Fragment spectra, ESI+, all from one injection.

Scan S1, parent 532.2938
497.280 116
496.274 464 C26H42NO6S+ (loss of 2 H2O)
481.285 130
480.280 339
479.268 316
478.262 999 C26H40NO5S+ (loss of 3 H2O)
462.266 125
460.253 152 C26H38NO4S+ (loss of H8O4)
307.243 194 C23H31+
126.023 129 C2H8NO3S+
ID: Composition C26H46NO8S+; not identified further. Class: Steroids and steroid derivatives. tR 323 s.
Ranked candidates for C26H45NO8S [M+H]+: CC(CCC(=O)NCCS(=O)(=O)O)C1CCC2(O)C3C(O)CC4CC(O)CC(O)C4(C)C3CCC12C: 0.14 | CC(CC(O)C(=O)NCCS(=O)(=O)O)C1CC(O)C2C3C(O)CC4CC(O)CCC4(C)C3CCC12C: 0.08 | CCC12CCC(O)CC1C(O)C(O)C1C3CCC(C(C)CCC(=O)NCCS(=O)(=O)O)C3C(O)CC12: 0.08 | other: 0.70

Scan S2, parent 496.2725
496.273 999 C26H42NO6S+ precursor
480.276 217
479.265 124
478.263 457 C26H40NO5S+ (loss of H2O)
462.269 98
460.252 225 C26H38NO4S+ (loss of 2 H2O)
353.249 163 C24H33O2+
335.237 227 C24H31O+
208.065 95 C7H14NO4S+
126.023 757 C2H8NO3S+
ID: Level 3: related to the [M+H-H2O]+ ion of taurohyocholic acid, CC(CCC(=O)NCCS(=O)(=O)O)C1CCC2C3C(O)C(O)C4CC(O)CCC4(C)C3CCC12C, with -H2 (-2.0157 Da). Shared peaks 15, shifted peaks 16. Ion formula C26H42NO6S+. The link is tentative. Possibly an in-source product of S1. tR 326 s.

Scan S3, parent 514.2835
498.276 112
497.278 301
496.272 999 C26H42NO6S+ (loss of H2O)
479.266 87
478.263 355 C26H40NO5S+ (loss of 2 H2O)
460.252 133 C26H38NO4S+ (loss of 3 H2O)
371.258 91 C24H35O3+
353.249 166 C24H33O2+
335.236 182 C24H31O+
126.023 544 C2H8NO3S+
ID: Likely formula C26H43NO7S ([M+H]+, ion C26H44NO7S+). Class: Steroids and steroid derivatives. tR 326 s.
Ranked candidates for C26H43NO7S [M+H]+: CC(CCC(=O)NCCS(=O)(=O)O)C1CCC2C3C(=O)C(O)C4CC(O)CCC4(C)C3CCC12C (in silico): 0.11 | 7-oxo-taurodeoxycholate, CC(CCC(=O)NCCS(=O)(=O)O)C1CCC2C3C(=O)CC4CC(O)CCC4(C)C3CC(O)C12C: 0.09 | other: 0.80

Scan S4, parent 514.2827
497.277 373
496.274 903 C26H42NO6S+ (loss of H2O)
480.277 386
478.268 218
463.264 113
462.268 203
460.251 110
353.247 127 C24H33O2+
159.117 158 C12H15+
126.023 999 C2H8NO3S+
ID: Composition C26H44NO7S+; not identified further. Class: Steroids and steroid derivatives. tR 328 s.

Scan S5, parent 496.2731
496.270 287
480.272 213
479.270 398
478.264 999 C26H40NO5S+ (loss of H2O)
462.257 300
460.248 532
337.253 183 C24H33O+
335.238 213 C24H31O+
243.178 252 C14H27OS+
126.024 529
ID: Composition C26H42NO6S+; not identified further. Class: Steroids and steroid derivatives. tR 335 s.
Ranked candidates: CC(CCC(=O)NCCS(=O)(=O)O)C1CCC2C3C(O)CC4CC(=O)CCC4(C)C3CC(O)C12C as [M+H-H2O]+: 0.07 | CC(CCC(=O)NCCS(=O)(=O)O)C1CCC2C3C=CC4CC(=O)CCC4(C)C3CC(O)C12C as [M+H]+ (in silico): 0.05 | other: 0.88

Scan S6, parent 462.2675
462.268 999 C26H40NO4S+ precursor
337.252 289 C24H33O+
319.242 128 C24H31+
227.178 65
227.144 83 C16H19O+
209.132 103
208.066 80 C7H14NO4S+
199.148 67 C15H19+
159.119 81 C12H15+
126.023 187 C2H8NO3S+
ID: Level 3: related to the [M+H-2H2O]+ ion of Taurodeoxycholic acid, CC(CCC(=O)NCCS(=O)(=O)O)C1CCC2C3CCC4CC(O)CCC4(C)C3CC(O)C12C, with -H2 (-2.0157 Da). (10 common, 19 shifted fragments) That gives C26H40NO4S+. The link is tentative. tR 339 s.

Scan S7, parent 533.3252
516.296 237
500.213 293
498.290 432 C26H44NO6S+ (loss of H2O + NH3)
481.242 247
480.279 307 C26H42NO5S+ (loss of 2 H2O + NH3)
463.271 288
462.267 999
337.256 253
319.240 139 C19H31N2O2+
126.023 254 C2H8NO3S+
ID: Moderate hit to Taurocholic acid, O=S(=O)(O)CCNC(=O)CCC(C)C1CCC2C3C(O)CC4CC(O)CCC4(C)C3CC(O)C12C; C26H45NO7S as [M+NH4]+. The formula is firmer than the structure. Compound class: Steroids and steroid derivatives. tR 340 s.

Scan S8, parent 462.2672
462.267 999 C26H40NO4S+ precursor
338.251 137
337.252 309 C24H33O+
319.242 158 C24H31+
227.144 103 C16H19O+
213.164 99 C16H21+
209.134 98 C16H17+
199.148 141 C15H19+
185.132 90
126.022 312 C2H8NO3S+
ID: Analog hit: Taurodeoxycholic acid | CC(CCC(=O)NCCS(=O)(=O)O)C1CCC2C3CCC4CC(O)CCC4(C)C3CC(O)C12C | [M+H-2H2O]+ | delta -2.0157 | -H2. (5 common, 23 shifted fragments) That gives C26H40NO4S+. Treat the relationship as a lead only. Possibly an in-source product of S7. tR 342 s.

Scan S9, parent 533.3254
518.223 152
516.299 296 C26H46NO7S+ (loss of NH3)
500.211 240
499.292 157
498.287 457 C26H44NO6S+ (loss of H2O + NH3)
481.239 224
480.277 419 C26H42NO5S+ (loss of 2 H2O + NH3)
463.271 285
462.266 999
337.251 284 C19H33N2O3+
ID: C26H45NO7S, [M+NH4]+: Taurocholic acid or an isomer (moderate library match). CC(CCC(=O)NCCS(=O)(=O)O)C1CCC2C3C(O)CC4CC(O)CCC4(C)C3CC(O)C12C. Compound class: Lipids and lipid-like molecules > Steroids and steroid derivatives. tR 345 s.

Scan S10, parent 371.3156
350.001 162
311.078 109
310.969 97
310.075 99
241.180 138 C14H25O3+
163.010 129
147.066 332 C6H11O4+
131.001 116
129.056 999 C6H9O3+
101.060 420 C5H9O2+
ID: Composition C22H43O4+; not identified further. tR 359 s.

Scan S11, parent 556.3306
522.324 663
521.321 256 C29H47NO5S+•
520.311 999 C29H46NO5S+ (loss of 2 H2O)
505.315 211
504.317 348
502.299 410 C29H44NO4S+ (loss of 3 H2O)
377.288 331 C24H41OS+
253.194 178
159.116 249
126.025 317
ID: Composition C29H50NO7S+; not identified further. Class: Steroids and steroid derivatives. tR 364 s.

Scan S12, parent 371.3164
360.109 162
346.938 167
341.129 116
296.968 175
261.039 136
147.066 801 C6H11O4+
130.060 175
129.056 999 C6H9O3+
111.044 152 C6H7O2+
101.061 268 C5H9O2+
ID: Composition C22H43O4+; not identified further. tR 367 s.

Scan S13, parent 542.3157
507.495 438
507.295 351
506.299 467
490.286 210 C24H44NO7S+ (loss of C4H4)
489.288 228
488.286 999 C28H42NO4S+ (loss of 3 H2O)
363.269 188 C26H35O+
307.238 204
253.198 518 C19H25+
184.121 181
ID: Composition C28H48NO7S+; not identified further. tR 371 s.

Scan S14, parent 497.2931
464.286 277
418.333 148
417.337 999 C27H45O3+ (loss of SO3)
400.333 171 C27H44O2+•
399.328 323 C27H43O2+ (loss of H2O4S)
381.322 66 C24H45OS+
177.135 72
161.133 82 C12H17+
159.115 167
145.103 93 C11H13+
ID: Composition C27H45O6S+; not identified further. Class: Steroids and steroid derivatives. tR 382 s.
Ranked candidates: 5b-Cyprinol sulfate, CC(CCCC(CO)COS(=O)(=O)O)C1CCC2C3C(O)CC4CC(O)CCC4(C)C3CC(O)C12C as [M+H-2H2O]+: 0.30 | asterasterol B, CC(CCCC(C)C1CCC2C3=CC(=O)C4CC(O)CCC4(C)C3CCC21C)COS(=O)(=O)O as [M+H]+: 0.06 | other: 0.64

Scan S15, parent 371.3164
360.135 105
328.991 117
224.985 93
222.938 87
211.998 97
147.066 262 C6H11O4+
129.056 999 C6H9O3+
113.132 89
89.064 101
83.050 177 C5H7O+
ID: Composition C22H43O4+; not identified further. tR 390 s.

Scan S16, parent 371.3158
369.284 348
358.015 134
241.188 175
198.888 112
177.004 118
166.076 120
149.014 186
147.066 279 C6H11O4+
129.056 999 C6H9O3+
111.044 465 C6H7O2+
ID: Composition C22H43O4+; not identified further. tR 427 s.

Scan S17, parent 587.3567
395.705 73
264.173 109
263.166 579 C16H23O3+
217.124 104
208.104 125
207.103 675 C12H15O3+
177.129 999 C12H17O+
163.079 206
121.065 199 C8H9O+
87.045 80 C4H7O2+
ID: C34H50O8, [M+H]+: Cc1cc(CCC(=O)OCCOCCOCCOC(=O)CCc2cc(C)c(O)c(C(C)(C)C)c2)cc(C(C)(C)C)c1O or an isomer (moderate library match). tR 442 s.

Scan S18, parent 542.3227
542.322 999 C28H49NO7P+ precursor
524.314 106 C28H47NO6P+ (loss of H2O)
507.495 104
498.494 99
185.077 57
184.075 890 C5H15NO4P+
166.062 53
124.999 109
104.108 375 C5H14NO+
86.098 84
ID: Fragments are those of a lysophosphatidylcholine. Mass fits LPC 20:5, C28H48NO7P, as [M+H]+. tR 467 s.

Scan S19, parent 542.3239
542.328 972 C28H49NO7P+ precursor
524.320 55
507.500 113
498.480 60
185.075 63
184.075 999 C5H15NO4P+
166.065 66 C12H8N+
125.001 114 C2H6O4P+
109.071 60
104.109 345
ID: Lipid: LPC 20:5 (C28H48NO7P, [M+H]+). tR 468 s.

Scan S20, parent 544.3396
544.340 228 C28H51NO7P+ precursor
542.328 40
498.497 21
186.075 31
185.080 33
184.074 999 C5H15NO4P+
124.999 36
104.106 32
86.099 34
ID: Lipid: LPC 20:4 (C28H50NO7P, [M+H]+). tR 483 s.

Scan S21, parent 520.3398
520.340 999 C26H51NO7P+ precursor
502.327 40
337.273 12
185.078 49
184.075 524 C5H15NO4P+
125.001 52 C2H6O4P+
104.108 248 C5H14NO+
86.098 18
ID: Level 3: LPC 18:2 | C26H50NO7P | [M+H]+. tR 489 s.

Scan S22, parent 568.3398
568.338 999 C30H51NO7P+ precursor
566.328 68
551.332 30
550.331 48 C30H49NO6P+ (loss of H2O)
185.080 31
184.074 881 C5H15NO4P+
125.001 108 C2H6O4P+
105.112 37
104.108 291 C5H14NO+
86.097 81 C5H12N+
ID: Level 3: LPC 22:6 | C30H50NO7P | [M+H]+. tR 489 s.

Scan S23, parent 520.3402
520.339 999 C26H51NO7P+ precursor
507.504 13
502.333 77 C26H49NO6P+ (loss of H2O)
185.080 24
184.074 427 C5H15NO4P+
166.066 15
125.002 54
105.111 15
104.108 283 C5H14NO+
86.097 42 C5H12N+
ID: Level 3: LPC 18:2 | C26H50NO7P | [M+H]+. tR 490 s.

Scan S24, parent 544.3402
544.340 999 C28H51NO7P+ precursor
542.320 100
526.319 62
483.259 29
185.075 41
184.074 766 C5H15NO4P+
166.061 29
125.002 146
104.108 402 C5H14NO+
86.099 55
ID: Fragments are those of a lysophosphatidylcholine. Mass fits LPC 20:4, C28H50NO7P, as [M+H]+. tR 490 s.

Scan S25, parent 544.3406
544.341 999 C28H51NO7P+ precursor
526.499 50
507.497 136
498.498 71
218.017 46
185.074 95
184.073 520 C5H15NO4P+
124.999 79 C2H6O4P+
104.108 274 C5H14NO+
85.102 40 C6H13+
ID: [M+H]+ of LPC 20:4, C28H50NO7P (rule-based lipid annotation). tR 491 s.

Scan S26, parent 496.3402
496.340 401 C24H51NO7P+ precursor
185.078 57
184.074 999 C5H15NO4P+
125.001 43 C2H6O4P+
ID: Composition C24H51NO7P+; not identified further. Class: Glycerophospholipids. tR 494 s.

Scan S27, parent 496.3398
496.340 999 C24H51NO7P+ precursor
479.333 14
478.329 56 C24H49NO6P+ (loss of H2O)
313.275 21
185.077 38
184.074 623 C5H15NO4P+
125.000 70 C2H6O4P+
105.111 20
104.108 296 C5H14NO+
86.097 31 C5H12N+
ID: Fragments are those of a lysophosphatidylcholine. Mass fits LPC 16:0, C24H50NO7P, as [M+H]+. tR 502 s.

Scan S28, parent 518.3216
518.321 999 C24H50NNaO7P+ precursor
515.816 125
515.311 198
478.337 81
460.245 124
459.253 463 C21H41NaO7P+ (loss of C3H9N)
313.279 123 C22H35N+•
146.984 154
104.108 818 C5H14NO+
86.097 137 C5H12N+
ID: C24H50NO7P, [M+Na]+: LPC 16:0 or an isomer (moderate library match). The spectrum gives chain length, not branching or attachment site. (lysophosphatidylcholine). tR 502 s.

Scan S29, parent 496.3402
496.340 999 C24H51NO7P+ precursor
479.334 24
478.331 49 C24H49NO6P+ (loss of H2O)
313.276 28 C19H37O3+
185.076 50
184.074 627 C5H15NO4P+
125.001 60 C2H6O4P+
105.111 22
104.108 310 C5H14NO+
86.097 45 C5H12N+
ID: LPC 16:0, C24H50NO7P, [M+H]+; lysophosphatidylcholine by its class-specific fragments. tR 504 s.

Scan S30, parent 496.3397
496.341 999 C24H51NO7P+ precursor
479.334 23
478.329 70 C24H49NO6P+ (loss of H2O)
185.079 29
184.075 517 C5H15NO4P+
166.064 16
125.000 53 C2H6O4P+
105.110 17
104.108 274 C5H14NO+
86.097 44 C5H12N+
ID: LPC 16:0, C24H50NO7P, [M+H]+; lysophosphatidylcholine by its class-specific fragments. tR 505 s.

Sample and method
Organism: Mus musculus
MS platform: maXis 4G
Extract: methanol
Material: portal vein blood plasma
Dose: 10x dilution
Setting: germ-free
Project: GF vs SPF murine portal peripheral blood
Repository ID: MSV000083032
